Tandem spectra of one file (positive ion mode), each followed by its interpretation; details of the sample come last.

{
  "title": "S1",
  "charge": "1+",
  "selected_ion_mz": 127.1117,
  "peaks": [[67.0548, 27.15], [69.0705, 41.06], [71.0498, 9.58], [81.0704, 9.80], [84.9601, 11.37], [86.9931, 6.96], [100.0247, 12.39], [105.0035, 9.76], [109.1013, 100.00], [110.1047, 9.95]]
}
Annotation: Composition C8H15O+; not identified further. It comes off at 169 s.
Annotated peaks: 67.0548: C5H7+ (loss of C3H8O); 69.0705: C5H9+ (loss of C3H6O); 71.0498: C4H7O+ (loss of C4H8); 81.0704: C6H9+ (loss of C2H6O); 109.1013: C8H13+ (loss of H2O)
Candidates for C8H14O [M+H]+, with the chance of each: sulcatone, CC(=O)CCC=C(C)C: 17%; 5-Octen-2-one, CCC=CCCC(C)=O: 5%; 5-Methyl-5-hepten-2-one, CC=C(C)CCC(C)=O: 5%; none of these: 73%

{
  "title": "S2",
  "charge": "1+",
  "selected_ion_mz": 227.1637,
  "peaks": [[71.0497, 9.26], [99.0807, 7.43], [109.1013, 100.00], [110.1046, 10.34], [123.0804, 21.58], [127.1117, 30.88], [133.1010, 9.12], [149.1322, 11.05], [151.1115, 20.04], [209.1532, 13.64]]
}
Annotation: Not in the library, but it fragments like 6-[(2Z)-pent-2-en-1-yl]oxan-2-one (CCC=CCC1CCCC(=O)O1) offset by +58.0419 = +C3H6O. So [M+H]+ of C13H22O3. The scaffold is a hypothesis. It comes off at 170 s.
Annotated peaks: 71.0497: C4H7O+; 109.1013: C8H13+; 123.0804: C8H11O+; 127.1117: C8H15O+; 133.1010: C10H13+ (loss of C3H10O3); 151.1115: C10H15O+ (loss of C3H8O2); 209.1532: C13H21O2+ (loss of H2O)

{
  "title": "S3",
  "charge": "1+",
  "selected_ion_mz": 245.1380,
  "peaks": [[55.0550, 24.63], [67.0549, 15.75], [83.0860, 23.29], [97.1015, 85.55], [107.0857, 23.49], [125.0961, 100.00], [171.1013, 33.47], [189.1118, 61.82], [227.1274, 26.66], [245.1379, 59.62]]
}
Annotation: Composition C12H21O5+; not identified further. It comes off at 171 s.
Annotated peaks: 55.0550: C4H7+; 67.0549: C5H7+; 83.0860: C6H11+; 97.1015: C7H13+; 107.0857: C8H11+; 125.0961: C8H13O+; 171.1013: C9H15O3+ (loss of C3H6O2); 189.1118: C9H17O4+ (loss of C3H4O); 227.1274: C12H19O4+ (loss of H2O); 245.1379: C12H21O5+ (precursor)

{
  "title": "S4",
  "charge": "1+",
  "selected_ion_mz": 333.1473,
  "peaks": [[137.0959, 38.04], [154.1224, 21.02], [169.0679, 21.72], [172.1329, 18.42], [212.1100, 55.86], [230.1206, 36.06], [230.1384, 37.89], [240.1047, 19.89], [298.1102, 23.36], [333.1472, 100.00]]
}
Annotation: C14H25N2O5S+; most likely C14H24N2O5S as [M+H]+. No structure assigned. Likely class: Carboxylic acids and derivatives. It comes off at 172 s.
Annotated peaks: 137.0959: C9H13O+; 154.1224: C9H16NO+; 169.0679: C9H13OS+; 172.1329: C9H18NO2+; 212.1100: C11H18NOS+; 230.1206: C11H20NO2S+; 230.1384: C11H20NO4+; 240.1047: C12H18NO2S+ (loss of C2H7NO3); 298.1102: C14H20NO4S+ (loss of H2O + NH3); 333.1472: C14H25N2O5S+ (precursor)
Candidates for C14H24N2O5S [M+H]+, with the chance of each: O=C(O)CCCCCCCC1NC(C(=O)NCC(=O)O)CS1 (in silico): 17%; none of these: 83%

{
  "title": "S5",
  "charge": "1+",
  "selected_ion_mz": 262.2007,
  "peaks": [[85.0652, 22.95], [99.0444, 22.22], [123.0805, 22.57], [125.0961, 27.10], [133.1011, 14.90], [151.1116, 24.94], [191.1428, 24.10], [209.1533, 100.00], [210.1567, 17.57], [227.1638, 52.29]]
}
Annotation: C13H28NO4+; most likely C13H24O4 as [M+NH4]+. No structure assigned. It comes off at 172 s.
Annotated peaks: 85.0652: C5H9O+; 99.0444: C5H7O2+; 123.0805: C8H11O+; 125.0961: C8H13O+; 133.1011: C10H13+; 151.1116: C10H15O+; 191.1428: C13H19O+ (loss of H9NO3); 209.1533: C13H21O2+ (loss of 2 H2O + NH3); 227.1638: C13H23O3+ (loss of H2O + NH3)

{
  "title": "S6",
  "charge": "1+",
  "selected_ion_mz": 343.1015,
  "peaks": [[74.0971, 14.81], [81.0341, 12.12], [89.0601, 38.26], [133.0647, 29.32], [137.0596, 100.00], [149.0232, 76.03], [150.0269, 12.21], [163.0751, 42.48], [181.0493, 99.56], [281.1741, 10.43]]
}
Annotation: Composition C15H19O9+; not identified further. It comes off at 173 s.
Annotated peaks: 81.0341: C5H5O+; 89.0601: C4H9O2+; 133.0647: C9H9O+; 137.0596: C8H9O2+; 149.0232: C8H5O3+; 163.0751: C10H11O2+; 181.0493: C9H9O4+
Candidates for C15H20O10 [M+H-H2O]+, with the chance of each: COc1cc(C(=O)OCC2OC(O)C(O)C(O)C2O)cc(OC)c1O: 30%; Benzoic acid + 1O, 2MeO, O-Hex, COc1cc(C(=O)OC2OC(CO)C(O)C(O)C2O)cc(OC)c1O: 6%; none of these: 64%

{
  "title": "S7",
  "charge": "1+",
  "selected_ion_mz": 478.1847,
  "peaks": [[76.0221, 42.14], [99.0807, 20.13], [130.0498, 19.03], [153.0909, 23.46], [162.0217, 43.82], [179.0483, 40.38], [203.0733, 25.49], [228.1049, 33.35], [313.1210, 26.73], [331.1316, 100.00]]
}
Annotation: C19H32N3O9S+; most likely C19H31N3O9S as [M+H]+. No structure assigned. Likely class: Carboxylic acids and derivatives. It comes off at 175 s.
Annotated peaks: 76.0221: C2H6NS+; 99.0807: C6H11O+; 130.0498: C5H8NO3+; 153.0909: C9H13O2+; 162.0217: C5H8NO3S+; 179.0483: C5H11N2O3S+; 203.0733: C9H15O3S+; 228.1049: C11H18NO2S+; 313.1210: C14H21N2O4S+; 331.1316: C14H23N2O5S+
Candidates for C19H31N3O9S [M+H]+, with the chance of each: CCCCCC(=O)C(CC(=O)O)SCC(NC(=O)CCC(N)C(=O)O)C(=O)NCC(=O)O (in silico): 5%; NC(CCC(=O)NC(CSC1CC(=O)OC1CCCCCO)C(=O)NCC(=O)O)C(=O)O (in silico): 4%; CCCCCC(=O)CC(SCC(NC(=O)CCC(N)C(=O)O)C(=O)NCC(=O)O)C(=O)O (in silico): 3%; none of these: 88%

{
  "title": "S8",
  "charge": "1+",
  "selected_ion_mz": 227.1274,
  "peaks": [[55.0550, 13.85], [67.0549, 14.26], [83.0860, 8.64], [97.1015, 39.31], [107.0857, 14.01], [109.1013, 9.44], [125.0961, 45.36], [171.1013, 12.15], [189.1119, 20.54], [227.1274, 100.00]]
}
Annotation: Composition C12H19O4+; not identified further. It comes off at 175 s.
Annotated peaks: 55.0550: C4H7+; 67.0549: C5H7+; 83.0860: C6H11+; 97.1015: C7H13+; 107.0857: C8H11+; 109.1013: C8H13+; 125.0961: C8H13O+; 171.1013: C9H15O3+ (loss of C3H4O); 189.1119: C9H17O4+ (loss of C3H2); 227.1274: C12H19O4+ (precursor)

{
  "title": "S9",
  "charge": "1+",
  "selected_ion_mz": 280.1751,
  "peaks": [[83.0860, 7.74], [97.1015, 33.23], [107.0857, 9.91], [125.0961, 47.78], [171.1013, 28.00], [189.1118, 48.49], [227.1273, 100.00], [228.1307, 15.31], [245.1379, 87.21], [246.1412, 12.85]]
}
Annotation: C12H26NO6+; most likely C12H22O6 as [M+NH4]+. No structure assigned. It comes off at 177 s.
Annotated peaks: 83.0860: C6H11+; 97.1015: C7H13+; 107.0857: C8H11+; 125.0961: C8H13O+; 171.1013: C9H15O3+; 189.1118: C9H17O4+ (loss of C3H9NO2); 227.1273: C12H19O4+ (loss of 2 H2O + NH3); 245.1379: C12H21O5+ (loss of H2O + NH3)

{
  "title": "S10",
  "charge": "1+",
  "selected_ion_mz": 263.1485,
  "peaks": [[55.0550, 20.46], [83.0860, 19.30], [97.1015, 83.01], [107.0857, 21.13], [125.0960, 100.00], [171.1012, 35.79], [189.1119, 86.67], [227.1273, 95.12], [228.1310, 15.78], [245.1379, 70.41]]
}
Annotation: Level 3: C12H22O6 | [M+H]+ | MG 9:1;O2 or isomer. Class: monoacylglycerol. It comes off at 177 s.
Annotated peaks: 55.0550: C4H7+; 83.0860: C6H11+; 97.1015: C7H13+; 107.0857: C8H11+; 125.0960: C8H13O+; 171.1012: C9H15O3+ (loss of C3H8O3); 189.1119: C9H17O4+ (loss of C3H6O2); 227.1273: C12H19O4+ (loss of 2 H2O); 245.1379: C12H21O5+ (loss of H2O)

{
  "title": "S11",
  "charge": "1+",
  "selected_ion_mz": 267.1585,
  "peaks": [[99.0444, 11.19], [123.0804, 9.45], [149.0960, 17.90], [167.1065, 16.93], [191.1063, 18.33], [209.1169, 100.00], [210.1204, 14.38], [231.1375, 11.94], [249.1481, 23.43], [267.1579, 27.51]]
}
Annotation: Composition C15H23O4+; not identified further. It comes off at 178 s.
Annotated peaks: 99.0444: C5H7O2+; 123.0804: C8H11O+; 149.0960: C10H13O+; 167.1065: C10H15O2+; 191.1063: C12H15O2+ (loss of C3H8O2); 209.1169: C12H17O3+ (loss of C3H6O); 231.1375: C15H19O2+ (loss of 2 H2O); 249.1481: C15H21O3+ (loss of H2O); 267.1579: C15H23O4+ (precursor)

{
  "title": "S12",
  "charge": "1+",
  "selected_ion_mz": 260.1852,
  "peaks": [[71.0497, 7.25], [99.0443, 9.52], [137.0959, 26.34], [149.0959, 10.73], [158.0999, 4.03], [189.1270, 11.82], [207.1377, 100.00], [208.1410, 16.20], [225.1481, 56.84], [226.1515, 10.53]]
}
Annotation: C13H26NO4+; most likely C13H22O4 as [M+NH4]+. No structure assigned. It comes off at 179 s.
Annotated peaks: 71.0497: C4H7O+; 99.0443: C5H7O2+; 137.0959: C9H13O+; 149.0959: C10H13O+; 189.1270: C13H17O+ (loss of H9NO3); 207.1377: C13H19O2+ (loss of 2 H2O + NH3); 225.1481: C13H21O3+ (loss of H2O + NH3)

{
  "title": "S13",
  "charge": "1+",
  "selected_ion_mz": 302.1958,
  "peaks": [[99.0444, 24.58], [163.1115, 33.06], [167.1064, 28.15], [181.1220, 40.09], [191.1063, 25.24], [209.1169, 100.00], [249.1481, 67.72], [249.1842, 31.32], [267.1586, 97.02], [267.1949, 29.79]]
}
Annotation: C15H28NO5+; most likely C15H24O5 as [M+NH4]+. No structure assigned. It comes off at 181 s.
Annotated peaks: 99.0444: C5H7O2+; 163.1115: C11H15O+; 167.1064: C10H15O2+; 181.1220: C11H17O2+; 191.1063: C12H15O2+; 209.1169: C12H17O3+ (loss of C3H11NO2); 249.1481: C15H21O3+ (loss of 2 H2O + NH3); 267.1586: C15H23O4+ (loss of H2O + NH3)

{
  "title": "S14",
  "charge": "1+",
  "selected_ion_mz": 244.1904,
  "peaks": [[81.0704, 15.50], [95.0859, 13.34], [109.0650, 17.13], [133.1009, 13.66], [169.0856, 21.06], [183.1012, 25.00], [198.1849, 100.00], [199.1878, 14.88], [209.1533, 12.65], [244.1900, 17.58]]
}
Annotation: Composition C13H26NO3+; not identified further. It comes off at 182 s.
Annotated peaks: 81.0704: C6H9+; 95.0859: C7H11+; 109.0650: C7H9O+; 133.1009: C10H13+; 198.1849: C12H24NO+ (loss of CH2O2); 209.1533: C13H21O2+ (loss of H2O + NH3); 244.1900: C13H26NO3+ (precursor)

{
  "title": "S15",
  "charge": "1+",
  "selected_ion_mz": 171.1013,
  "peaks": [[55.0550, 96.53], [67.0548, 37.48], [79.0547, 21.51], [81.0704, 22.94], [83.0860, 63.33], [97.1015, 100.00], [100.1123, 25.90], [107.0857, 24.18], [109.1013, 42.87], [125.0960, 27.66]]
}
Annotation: C9H15O3+; most likely C9H14O3 as [M+H]+. No structure assigned. It comes off at 183 s.
Annotated peaks: 55.0550: C4H7+; 67.0548: C5H7+; 79.0547: C6H7+ (loss of C3H8O3); 81.0704: C6H9+ (loss of C3H6O3); 83.0860: C6H11+ (loss of C3H4O3); 97.1015: C7H13+ (loss of C2H2O3); 107.0857: C8H11+ (loss of CH2O2 + H2O); 109.1013: C8H13+ (loss of CH2O3); 125.0960: C8H13O+ (loss of CH2O2)

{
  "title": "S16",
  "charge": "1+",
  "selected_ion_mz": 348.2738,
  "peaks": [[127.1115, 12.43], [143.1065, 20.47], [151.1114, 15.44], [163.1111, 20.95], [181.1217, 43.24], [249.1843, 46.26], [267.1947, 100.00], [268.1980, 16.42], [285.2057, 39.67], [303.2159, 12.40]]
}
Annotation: C18H38NO5+; most likely C18H34O5 as [M+NH4]+. No structure assigned. It comes off at 185 s.
Annotated peaks: 127.1115: C8H15O+; 143.1065: C8H15O2+; 151.1114: C10H15O+; 163.1111: C11H15O+; 181.1217: C11H17O2+; 249.1843: C16H25O2+ (loss of C2H13NO3); 267.1947: C16H27O3+ (loss of C2H11NO2); 285.2057: C16H29O4+ (loss of C2H9NO); 303.2159: C16H31O5+ (loss of C2H7N)

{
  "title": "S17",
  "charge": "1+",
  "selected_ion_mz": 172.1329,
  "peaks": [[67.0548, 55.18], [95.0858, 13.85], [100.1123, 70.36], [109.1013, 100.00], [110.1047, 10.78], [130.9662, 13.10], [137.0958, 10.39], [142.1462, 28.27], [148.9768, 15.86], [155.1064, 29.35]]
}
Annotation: Composition C9H18NO2+; not identified further. It comes off at 188 s.
Annotated peaks: 67.0548: C5H7+; 95.0858: C7H11+ (loss of C2H7NO2); 109.1013: C8H13+ (loss of CH5NO2); 137.0958: C9H13O+ (loss of H2O + NH3); 155.1064: C9H15O2+ (loss of NH3)

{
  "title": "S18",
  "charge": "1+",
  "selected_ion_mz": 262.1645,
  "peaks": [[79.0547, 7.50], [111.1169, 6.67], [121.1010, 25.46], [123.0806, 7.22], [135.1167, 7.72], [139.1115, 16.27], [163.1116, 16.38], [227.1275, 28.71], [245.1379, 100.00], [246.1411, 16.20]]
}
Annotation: Composition C12H24NO5+; not identified further. It comes off at 189 s.
Annotated peaks: 79.0547: C6H7+; 111.1169: C8H15+; 121.1010: C9H13+; 123.0806: C8H11O+; 135.1167: C10H15+; 139.1115: C9H15O+; 163.1116: C11H15O+ (loss of CH9NO4); 227.1275: C12H19O4+ (loss of H2O + NH3); 245.1379: C12H21O5+ (loss of NH3)

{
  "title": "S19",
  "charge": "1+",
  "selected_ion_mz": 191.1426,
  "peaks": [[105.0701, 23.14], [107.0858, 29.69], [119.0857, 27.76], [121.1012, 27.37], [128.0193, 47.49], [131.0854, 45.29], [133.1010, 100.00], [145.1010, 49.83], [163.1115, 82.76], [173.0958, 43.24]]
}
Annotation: Composition C13H19O+; not identified further. It comes off at 194 s.
Annotated peaks: 105.0701: C8H9+ (loss of C5H10O); 107.0858: C8H11+ (loss of C5H8O); 119.0857: C9H11+ (loss of C4H8O); 121.1012: C9H13+ (loss of C4H6O); 131.0854: C10H11+ (loss of C3H8O); 133.1010: C10H13+ (loss of C3H6O); 145.1010: C11H13+ (loss of C2H6O); 163.1115: C11H15O+ (loss of C2H4)

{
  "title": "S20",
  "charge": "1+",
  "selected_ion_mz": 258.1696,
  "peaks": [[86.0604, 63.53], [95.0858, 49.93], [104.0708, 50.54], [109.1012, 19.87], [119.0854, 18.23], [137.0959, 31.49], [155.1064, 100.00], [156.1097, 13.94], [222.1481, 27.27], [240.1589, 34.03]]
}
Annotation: C13H24NO4+; most likely C13H23NO4 as [M+H]+. No structure assigned. It comes off at 199 s.
Annotated peaks: 86.0604: C4H8NO+; 95.0858: C7H11+; 104.0708: C4H10NO2+; 109.1012: C8H13+; 119.0854: C9H11+; 137.0959: C9H13O+; 155.1064: C9H15O2+; 222.1481: C13H20NO2+ (loss of 2 H2O); 240.1589: C13H22NO3+ (loss of H2O)

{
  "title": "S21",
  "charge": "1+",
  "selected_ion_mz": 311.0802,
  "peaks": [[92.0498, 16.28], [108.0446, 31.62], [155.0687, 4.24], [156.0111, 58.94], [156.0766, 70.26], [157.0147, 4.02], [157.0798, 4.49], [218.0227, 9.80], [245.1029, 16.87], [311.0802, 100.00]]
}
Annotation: [M+H]+, C12H14N4O4S, COc1cc(NS(=O)(=O)c2ccc(N)cc2)nc(OC)n1, Sulfadimethoxine [level 2] Alternative with the same formula: Sulfadoxine (COc1ncnc(NS(=O)(=O)c2ccc(N)cc2)c1OC). Class: Benzene and substituted derivatives. It comes off at 203 s.
Annotated peaks: 92.0498: C6H6N+; 108.0446: C6H6NO+; 156.0111: C6H6NO2S+; 156.0766: C6H10N3O2+; 218.0227: C6H8N3O4S+ (loss of C6H7N); 245.1029: C12H13N4O2+ (loss of H2O2S); 311.0802: C12H15N4O4S+ (precursor)

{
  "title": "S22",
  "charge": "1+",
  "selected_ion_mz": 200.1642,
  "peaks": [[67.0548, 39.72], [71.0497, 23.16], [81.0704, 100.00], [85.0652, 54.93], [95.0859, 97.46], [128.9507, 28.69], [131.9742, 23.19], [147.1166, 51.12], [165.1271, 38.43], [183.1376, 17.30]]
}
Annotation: Composition C11H22NO2+; not identified further. It comes off at 204 s.
Annotated peaks: 67.0548: C5H7+; 71.0497: C4H7O+; 81.0704: C6H9+; 85.0652: C5H9O+; 95.0859: C7H11+; 147.1166: C11H15+ (loss of 2 H2O + NH3); 165.1271: C11H17O+ (loss of H2O + NH3); 183.1376: C11H19O2+ (loss of NH3)

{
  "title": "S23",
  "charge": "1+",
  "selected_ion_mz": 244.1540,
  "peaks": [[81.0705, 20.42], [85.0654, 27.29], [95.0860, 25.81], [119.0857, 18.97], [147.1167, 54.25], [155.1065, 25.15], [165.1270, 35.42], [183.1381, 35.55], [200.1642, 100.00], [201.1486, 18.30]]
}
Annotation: Composition C12H22NO4+; not identified further. It comes off at 204 s.
Annotated peaks: 81.0705: C6H9+; 85.0654: C5H9O+; 95.0860: C7H11+; 119.0857: C9H11+; 147.1167: C11H15+ (loss of CH7NO4); 155.1065: C9H15O2+ (loss of C3H7NO2); 165.1270: C11H17O+ (loss of CH5NO3); 183.1381: C11H19O2+ (loss of CH3NO2); 200.1642: C11H22NO2+ (loss of CO2); 201.1486: C11H21O3+ (loss of HNCO)

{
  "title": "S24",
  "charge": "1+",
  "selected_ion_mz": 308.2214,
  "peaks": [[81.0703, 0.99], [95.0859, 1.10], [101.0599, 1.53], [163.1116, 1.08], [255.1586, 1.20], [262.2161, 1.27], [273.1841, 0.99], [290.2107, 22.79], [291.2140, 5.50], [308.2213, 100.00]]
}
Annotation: Composition C18H30NO3+; not identified further. It comes off at 209 s.
Annotated peaks: 81.0703: C6H9+; 95.0859: C7H11+; 101.0599: C5H9O2+; 163.1116: C11H15O+; 262.2161: C17H28NO+ (loss of CH2O2); 290.2107: C18H28NO2+ (loss of H2O); 308.2213: C18H30NO3+ (precursor)

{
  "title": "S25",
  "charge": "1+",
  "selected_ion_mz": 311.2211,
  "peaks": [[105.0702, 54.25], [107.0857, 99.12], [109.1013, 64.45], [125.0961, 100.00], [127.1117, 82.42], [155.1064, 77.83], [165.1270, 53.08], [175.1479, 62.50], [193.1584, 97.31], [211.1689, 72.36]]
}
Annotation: Composition C18H31O4+; not identified further. It comes off at 210 s.
Annotated peaks: 105.0702: C8H9+; 107.0857: C8H11+; 109.1013: C8H13+; 125.0961: C8H13O+; 127.1117: C8H15O+; 155.1064: C9H15O2+; 165.1270: C11H17O+; 175.1479: C13H19+; 193.1584: C13H21O+; 211.1689: C13H23O2+

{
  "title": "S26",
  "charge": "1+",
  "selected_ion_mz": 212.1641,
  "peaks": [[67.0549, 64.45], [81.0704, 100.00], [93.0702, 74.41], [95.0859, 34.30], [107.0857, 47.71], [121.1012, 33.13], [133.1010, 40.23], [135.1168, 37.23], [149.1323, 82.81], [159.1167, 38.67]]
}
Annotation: Composition C12H22NO2+; not identified further. It comes off at 211 s.
Annotated peaks: 67.0549: C5H7+; 81.0704: C6H9+; 93.0702: C7H9+; 95.0859: C7H11+; 107.0857: C8H11+; 121.1012: C9H13+ (loss of C3H9NO2); 133.1010: C10H13+ (loss of C2H9NO2); 135.1168: C10H15+ (loss of C2H7NO2); 149.1323: C11H17+ (loss of CH5NO2); 159.1167: C12H15+ (loss of 2 H2O + NH3)

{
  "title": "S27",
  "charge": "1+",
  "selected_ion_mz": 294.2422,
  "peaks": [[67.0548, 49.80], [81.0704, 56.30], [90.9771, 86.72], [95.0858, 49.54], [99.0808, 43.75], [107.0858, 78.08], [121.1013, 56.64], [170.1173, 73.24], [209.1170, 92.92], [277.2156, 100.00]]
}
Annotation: Composition C18H32NO2+; not identified further. It comes off at 211 s.
Annotated peaks: 67.0548: C5H7+; 81.0704: C6H9+; 95.0858: C7H11+; 99.0808: C6H11O+; 107.0858: C8H11+; 121.1013: C9H13+; 170.1173: C9H16NO2+; 277.2156: C18H29O2+ (loss of NH3)

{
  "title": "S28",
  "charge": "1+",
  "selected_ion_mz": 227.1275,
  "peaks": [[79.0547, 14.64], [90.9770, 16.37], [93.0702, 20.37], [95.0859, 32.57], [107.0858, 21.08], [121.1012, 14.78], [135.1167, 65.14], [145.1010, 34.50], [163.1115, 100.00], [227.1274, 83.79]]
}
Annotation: C12H19O4+; most likely C12H18O4 as [M+H]+. No structure assigned. It comes off at 212 s.
Annotated peaks: 79.0547: C6H7+; 93.0702: C7H9+; 95.0859: C7H11+; 107.0858: C8H11+; 121.1012: C9H13+; 135.1167: C10H15+ (loss of C2H4O4); 145.1010: C11H13+ (loss of CH6O4); 163.1115: C11H15O+ (loss of CH2O2 + H2O); 227.1274: C12H19O4+ (precursor)

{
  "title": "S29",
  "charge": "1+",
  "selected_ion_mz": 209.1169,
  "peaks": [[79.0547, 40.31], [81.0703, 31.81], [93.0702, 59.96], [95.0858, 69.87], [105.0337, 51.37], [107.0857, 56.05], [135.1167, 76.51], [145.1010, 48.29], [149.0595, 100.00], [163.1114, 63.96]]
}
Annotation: Composition C12H17O3+; not identified further. It comes off at 213 s.
Annotated peaks: 79.0547: C6H7+; 81.0703: C6H9+; 93.0702: C7H9+; 95.0858: C7H11+; 105.0337: C7H5O+; 107.0857: C8H11+; 135.1167: C10H15+ (loss of C2H2O3); 145.1010: C11H13+ (loss of CH2O2 + H2O); 149.0595: C9H9O2+ (loss of C3H8O); 163.1114: C11H15O+ (loss of CH2O2)

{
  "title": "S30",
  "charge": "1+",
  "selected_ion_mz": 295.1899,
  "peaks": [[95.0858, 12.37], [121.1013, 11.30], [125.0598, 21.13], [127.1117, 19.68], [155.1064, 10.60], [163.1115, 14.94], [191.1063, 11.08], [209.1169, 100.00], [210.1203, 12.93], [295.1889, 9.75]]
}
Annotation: Composition C17H27O4+; not identified further. It comes off at 217 s.
Annotated peaks: 95.0858: C7H11+; 121.1013: C9H13+; 125.0598: C7H9O2+; 127.1117: C8H15O+; 155.1064: C9H15O2+; 163.1115: C11H15O+; 191.1063: C12H15O2+; 209.1169: C12H17O3+ (loss of C5H10O); 295.1889: C17H27O4+ (precursor)

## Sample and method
Source: Homo sapiens
Instrument: Q Exactive
Study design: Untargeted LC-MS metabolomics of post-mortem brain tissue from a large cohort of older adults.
Material: brain tissue
Data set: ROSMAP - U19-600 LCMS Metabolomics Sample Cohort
Keywords: brain
